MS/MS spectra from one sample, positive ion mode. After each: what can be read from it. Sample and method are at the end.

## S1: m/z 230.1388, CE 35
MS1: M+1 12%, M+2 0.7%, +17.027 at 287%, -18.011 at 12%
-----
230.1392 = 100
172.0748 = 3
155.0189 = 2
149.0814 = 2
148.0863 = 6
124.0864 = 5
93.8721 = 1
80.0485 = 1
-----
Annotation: The ion is C12H16N5+. Retention time: 24.7 min.
Annotated peaks: 80.0485 C5H6N+; 124.0864 C6H10N3+; 148.0863 C8H10N3+; 149.0814 C7H9N4+; 172.0748 C9H8N4+•; 230.1392 C12H16N5+ precursor

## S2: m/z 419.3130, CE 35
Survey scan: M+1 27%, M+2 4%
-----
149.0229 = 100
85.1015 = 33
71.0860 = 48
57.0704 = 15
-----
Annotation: Level 4: C26H43O4+. Retention time: 24.6 min.
Annotated peaks: 57.0704 C4H9+; 71.0860 C5H11+; 85.1015 C6H13+; 149.0229 C8H5O3+

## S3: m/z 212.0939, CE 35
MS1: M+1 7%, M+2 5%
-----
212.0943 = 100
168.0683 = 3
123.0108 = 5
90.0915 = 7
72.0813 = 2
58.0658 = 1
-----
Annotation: The ion is C7H18NO4S+. Retention time: 25.3 min.
Annotated peaks: 58.0658 C3H8N+; 72.0813 C4H10N+; 90.0915 C4H12NO+; 123.0108 C3H7O3S+; 168.0683 C5H14NO3S+; 212.0943 C7H18NO4S+ precursor

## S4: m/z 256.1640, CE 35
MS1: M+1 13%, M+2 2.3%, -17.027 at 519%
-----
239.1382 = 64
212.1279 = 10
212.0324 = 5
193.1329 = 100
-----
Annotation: Ion C12H22N3O3+, likely [M+NH4]+ of C12H18N2O3; structure open. Retention time: 25.4 min.
Annotated peaks: 193.1329 C11H17N2O+; 212.1279 C11H18NO3+; 239.1382 C12H19N2O3+

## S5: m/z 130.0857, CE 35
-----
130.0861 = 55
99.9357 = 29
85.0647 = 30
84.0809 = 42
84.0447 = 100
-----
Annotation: The ion is C6H12NO2+. Retention time: 25.3 min.
Annotated peaks: 84.0447 C4H6NO+; 84.0809 C5H10N+; 85.0647 C5H9O+; 130.0861 C6H12NO2+ precursor

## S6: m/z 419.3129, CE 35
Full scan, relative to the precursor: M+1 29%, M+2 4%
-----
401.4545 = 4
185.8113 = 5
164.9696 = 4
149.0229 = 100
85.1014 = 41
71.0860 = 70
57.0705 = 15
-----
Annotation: Precursor ion composition C26H43O4+; no structure assigned. Retention time: 24.3 min.
Annotated peaks: 57.0705 C4H9+; 71.0860 C5H11+; 85.1014 C6H13+; 149.0229 C8H5O3+

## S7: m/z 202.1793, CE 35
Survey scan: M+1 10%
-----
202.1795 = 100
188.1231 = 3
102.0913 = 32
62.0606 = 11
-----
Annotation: The ion is C11H24NO2+. Retention time: 25.1 min.
Candidates for C11H23NO2 [M+H]+, with the chance of each: 4-Hydroxy-1-(2-hydroxyethyl)-2,2,6,6-tetramethylpiperidine, CC1(C)CC(O)CC(C)(C)N1CCO (0.44); something else (0.56)
Annotated peaks: 62.0606 C2H8NO+; 102.0913 C5H12NO+; 202.1795 C11H24NO2+ precursor

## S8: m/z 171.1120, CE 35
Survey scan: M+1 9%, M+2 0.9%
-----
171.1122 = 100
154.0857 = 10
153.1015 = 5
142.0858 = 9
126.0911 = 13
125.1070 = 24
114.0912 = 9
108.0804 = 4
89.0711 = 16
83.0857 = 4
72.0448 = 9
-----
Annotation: The ion is C8H15N2O2+. Retention time: 24.9 min.
Candidates for C8H14N2O2 [M+H]+, with the chance of each: 1,5-diazecane-2,6-dione, O=C1CCCCNC(=O)CCN1 (0.10); something else (0.90)
Annotated peaks: 72.0448 C3H6NO+; 83.0857 C6H11+; 89.0711 C3H9N2O+; 108.0804 C7H10N+; 114.0912 C6H12NO+; 125.1070 C7H13N2+; 126.0911 C7H12NO+; 142.0858 C7H12NO2+; 153.1015 C8H13N2O+; 154.0857 C8H12NO2+; 171.1122 C8H15N2O2+ precursor

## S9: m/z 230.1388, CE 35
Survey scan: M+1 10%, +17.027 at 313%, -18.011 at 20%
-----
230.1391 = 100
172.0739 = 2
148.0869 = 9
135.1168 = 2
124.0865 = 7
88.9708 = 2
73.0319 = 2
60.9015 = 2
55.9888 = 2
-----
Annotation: The ion is C12H16N5+. Retention time: 25.1 min.
Annotated peaks: 124.0865 C6H10N3+; 148.0869 C8H10N3+; 172.0739 C9H8N4+•; 230.1391 C12H16N5+ precursor

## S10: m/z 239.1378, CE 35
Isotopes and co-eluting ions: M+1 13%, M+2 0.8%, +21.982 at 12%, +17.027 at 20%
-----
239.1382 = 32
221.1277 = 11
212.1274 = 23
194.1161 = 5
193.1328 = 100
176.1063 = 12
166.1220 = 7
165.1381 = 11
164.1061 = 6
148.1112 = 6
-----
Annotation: The ion is C12H19N2O3+. Retention time: 24.1 min.
Candidates for C12H18N2O3 [M+H]+, with the chance of each: O=C(O)C1C2CNCC(C2)C2CCCC(=O)N21 (0.04); 2-amino-6-(2-formyl-5-methylpyrrol-1-yl)hexanoic acid, Cc1ccc(C=O)n1CCCCC(N)C(=O)O (in silico) (0.04); O=C(O)C1CC2(CN1)CC1(CCCC1)NC2=O (0.03); something else (0.89)
Annotated peaks: 148.1112 C10H14N+; 164.1061 C10H14NO+; 165.1381 C10H17N2+; 166.1220 C10H16NO+; 176.1063 C11H14NO+; 193.1328 C11H17N2O+; 212.1274 C11H18NO3+; 221.1277 C12H17N2O2+; 239.1382 C12H19N2O3+ precursor

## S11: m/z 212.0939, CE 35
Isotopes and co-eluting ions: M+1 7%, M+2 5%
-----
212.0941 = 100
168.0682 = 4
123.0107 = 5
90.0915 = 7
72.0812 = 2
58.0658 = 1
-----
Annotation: The ion is C7H18NO4S+. Class: Organic sulfonic acids and derivatives. Retention time: 25.7 min.
Annotated peaks: 58.0658 C3H8N+; 72.0812 C4H10N+; 90.0915 C4H12NO+; 123.0107 C3H7O3S+; 168.0682 C5H14NO3S+; 212.0941 C7H18NO4S+ precursor

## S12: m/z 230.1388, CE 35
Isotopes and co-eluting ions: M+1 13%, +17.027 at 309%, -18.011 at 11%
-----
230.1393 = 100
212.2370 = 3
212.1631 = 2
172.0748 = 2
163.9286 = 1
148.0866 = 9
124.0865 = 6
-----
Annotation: The ion is C12H16N5+. Retention time: 25.5 min.
Annotated peaks: 124.0865 C6H10N3+; 148.0866 C8H10N3+; 172.0748 C9H8N4+•; 230.1393 C12H16N5+ precursor

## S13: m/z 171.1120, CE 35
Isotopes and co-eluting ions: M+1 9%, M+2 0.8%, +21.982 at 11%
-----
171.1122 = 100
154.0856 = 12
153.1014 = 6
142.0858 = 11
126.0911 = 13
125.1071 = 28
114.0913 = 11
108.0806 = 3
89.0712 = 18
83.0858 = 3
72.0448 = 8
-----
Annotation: The ion is C8H15N2O2+. Retention time: 25.3 min.
Candidates for C8H14N2O2 [M+H]+, with the chance of each: 1,5-diazecane-2,6-dione, O=C1CCCCNC(=O)CCN1 (0.10); something else (0.90)
Annotated peaks: 72.0448 C3H6NO+; 83.0858 C6H11+; 89.0712 C3H9N2O+; 108.0806 C7H10N+; 114.0913 C6H12NO+; 125.1071 C7H13N2+; 126.0911 C7H12NO+; 142.0858 C7H12NO2+; 153.1014 C8H13N2O+; 154.0856 C8H12NO2+; 171.1122 C8H15N2O2+ precursor

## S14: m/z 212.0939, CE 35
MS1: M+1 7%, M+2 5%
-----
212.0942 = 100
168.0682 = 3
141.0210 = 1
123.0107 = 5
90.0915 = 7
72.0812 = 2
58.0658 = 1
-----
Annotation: The ion is C7H18NO4S+. Retention time: 24.4 min.
Annotated peaks: 58.0658 C3H8N+; 72.0812 C4H10N+; 90.0915 C4H12NO+; 123.0107 C3H7O3S+; 141.0210 C3H9O4S+; 168.0682 C5H14NO3S+; 212.0942 C7H18NO4S+ precursor

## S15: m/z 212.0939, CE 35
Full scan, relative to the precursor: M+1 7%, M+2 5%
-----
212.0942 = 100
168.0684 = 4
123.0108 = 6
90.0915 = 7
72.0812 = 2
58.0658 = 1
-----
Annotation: The ion is C7H18NO4S+. Class: Organic sulfonic acids and derivatives. Retention time: 24.9 min.
Annotated peaks: 58.0658 C3H8N+; 72.0812 C4H10N+; 90.0915 C4H12NO+; 123.0108 C3H7O3S+; 168.0684 C5H14NO3S+; 212.0942 C7H18NO4S+ precursor

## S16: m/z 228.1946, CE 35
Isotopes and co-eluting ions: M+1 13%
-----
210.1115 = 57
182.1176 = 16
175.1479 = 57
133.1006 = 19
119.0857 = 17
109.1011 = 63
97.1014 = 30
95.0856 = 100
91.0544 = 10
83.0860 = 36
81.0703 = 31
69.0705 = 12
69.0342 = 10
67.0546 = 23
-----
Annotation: The ion is C13H26NO2+. Retention time: 24.2 min.
Annotated peaks: 67.0546 C5H7+; 69.0342 C4H5O+; 69.0705 C5H9+; 81.0703 C6H9+; 83.0860 C6H11+; 91.0544 C7H7+; 95.0856 C7H11+; 97.1014 C7H13+; 109.1011 C8H13+; 119.0857 C9H11+; 133.1006 C10H13+; 175.1479 C13H19+

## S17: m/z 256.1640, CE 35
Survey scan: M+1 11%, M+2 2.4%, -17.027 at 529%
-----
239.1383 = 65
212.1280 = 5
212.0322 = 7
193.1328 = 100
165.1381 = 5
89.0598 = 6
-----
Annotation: Ion C12H22N3O3+, likely [M+NH4]+ of C12H18N2O3; structure open. Retention time: 24.9 min.
Annotated peaks: 165.1381 C10H17N2+; 193.1328 C11H17N2O+; 212.1280 C11H18NO3+; 239.1383 C12H19N2O3+

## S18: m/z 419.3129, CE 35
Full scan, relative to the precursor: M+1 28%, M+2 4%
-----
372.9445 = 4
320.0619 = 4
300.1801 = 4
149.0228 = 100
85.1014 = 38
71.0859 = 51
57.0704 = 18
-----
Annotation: Ion C26H43O4+; neutral C26H42O4, RDBE 6; structure open. Retention time: 25.5 min.
Annotated peaks: 57.0704 C4H9+; 71.0859 C5H11+; 85.1014 C6H13+; 149.0228 C8H5O3+

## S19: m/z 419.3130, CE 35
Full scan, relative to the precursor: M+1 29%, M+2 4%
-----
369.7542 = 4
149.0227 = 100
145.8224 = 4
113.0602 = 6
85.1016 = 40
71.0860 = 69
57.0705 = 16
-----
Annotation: The ion is C26H43O4+. Retention time: 25.0 min.
Annotated peaks: 57.0705 C4H9+; 71.0860 C5H11+; 85.1016 C6H13+; 113.0602 C6H9O2+; 149.0227 C8H5O3+

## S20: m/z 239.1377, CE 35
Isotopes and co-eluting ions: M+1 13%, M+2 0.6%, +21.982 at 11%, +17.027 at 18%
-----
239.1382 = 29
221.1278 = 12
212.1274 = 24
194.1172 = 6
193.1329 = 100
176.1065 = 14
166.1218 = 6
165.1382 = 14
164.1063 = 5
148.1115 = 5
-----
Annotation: The ion is C12H19N2O3+. Retention time: 25.3 min.
Annotated peaks: 148.1115 C10H14N+; 164.1063 C10H14NO+; 165.1382 C10H17N2+; 166.1218 C10H16NO+; 176.1065 C11H14NO+; 193.1329 C11H17N2O+; 194.1172 C11H16NO2+; 212.1274 C11H18NO3+; 221.1278 C12H17N2O2+; 239.1382 C12H19N2O3+ precursor

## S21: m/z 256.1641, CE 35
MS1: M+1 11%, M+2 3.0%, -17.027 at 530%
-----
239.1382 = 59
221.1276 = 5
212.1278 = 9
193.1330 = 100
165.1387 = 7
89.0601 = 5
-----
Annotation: Ion C12H22N3O3+, likely [M+NH4]+ of C12H18N2O3; structure open. Retention time: 24.5 min.
Annotated peaks: 165.1387 C10H17N2+; 193.1330 C11H17N2O+; 212.1278 C11H18NO3+; 221.1276 C12H17N2O2+; 239.1382 C12H19N2O3+

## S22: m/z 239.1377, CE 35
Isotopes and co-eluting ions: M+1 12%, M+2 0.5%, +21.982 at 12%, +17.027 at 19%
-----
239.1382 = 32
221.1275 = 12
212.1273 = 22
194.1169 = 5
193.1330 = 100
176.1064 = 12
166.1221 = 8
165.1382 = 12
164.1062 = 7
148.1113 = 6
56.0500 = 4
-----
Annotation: The ion is C12H19N2O3+. Retention time: 24.9 min.
Annotated peaks: 56.0500 C3H6N+; 148.1113 C10H14N+; 164.1062 C10H14NO+; 165.1382 C10H17N2+; 166.1221 C10H16NO+; 176.1064 C11H14NO+; 193.1330 C11H17N2O+; 194.1169 C11H16NO2+; 212.1273 C11H18NO3+; 221.1275 C12H17N2O2+; 239.1382 C12H19N2O3+ precursor

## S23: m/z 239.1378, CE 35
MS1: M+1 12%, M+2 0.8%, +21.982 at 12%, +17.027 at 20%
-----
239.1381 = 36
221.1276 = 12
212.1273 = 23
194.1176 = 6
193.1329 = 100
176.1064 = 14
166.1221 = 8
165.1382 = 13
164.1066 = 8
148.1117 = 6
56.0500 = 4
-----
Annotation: The ion is C12H19N2O3+. Retention time: 24.5 min.
Annotated peaks: 56.0500 C3H6N+; 148.1117 C10H14N+; 164.1066 C10H14NO+; 165.1382 C10H17N2+; 166.1221 C10H16NO+; 176.1064 C11H14NO+; 193.1329 C11H17N2O+; 194.1176 C11H16NO2+; 212.1273 C11H18NO3+; 221.1276 C12H17N2O2+; 239.1381 C12H19N2O3+ precursor

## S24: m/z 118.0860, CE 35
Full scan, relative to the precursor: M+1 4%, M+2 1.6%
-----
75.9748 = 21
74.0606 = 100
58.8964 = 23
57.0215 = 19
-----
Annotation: The ion is C5H12NO2+. Retention time: 25.6 min.
Annotated peaks: 74.0606 C3H8NO+

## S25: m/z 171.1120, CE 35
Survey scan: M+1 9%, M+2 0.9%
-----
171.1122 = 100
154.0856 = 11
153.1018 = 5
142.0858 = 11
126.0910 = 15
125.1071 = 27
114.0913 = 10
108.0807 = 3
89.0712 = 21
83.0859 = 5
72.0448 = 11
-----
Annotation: The ion is C8H15N2O2+. Retention time: 24.5 min.
Candidates for C8H14N2O2 [M+H]+, with the chance of each: 1,5-diazecane-2,6-dione, O=C1CCCCNC(=O)CCN1 (0.10); something else (0.90)
Annotated peaks: 72.0448 C3H6NO+; 83.0859 C6H11+; 89.0712 C3H9N2O+; 108.0807 C7H10N+; 114.0913 C6H12NO+; 125.1071 C7H13N2+; 126.0910 C7H12NO+; 142.0858 C7H12NO2+; 153.1018 C8H13N2O+; 154.0856 C8H12NO2+; 171.1122 C8H15N2O2+ precursor

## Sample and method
Sample origin: Mus musculus
Acquired on: Thermo Q Exactive Orbitrap
Sample metadata: genotype: Akita diabetic dam; material: fetal brain; treatment: 13C-glucose infusion of dam for 3 hours; health: diabetic pregnancy (hyperglycemic); time: embryonic day 18; chromatography: HILIC; SeQuant ZIC-HILIC (150 x 2.1mm,5um)
Study: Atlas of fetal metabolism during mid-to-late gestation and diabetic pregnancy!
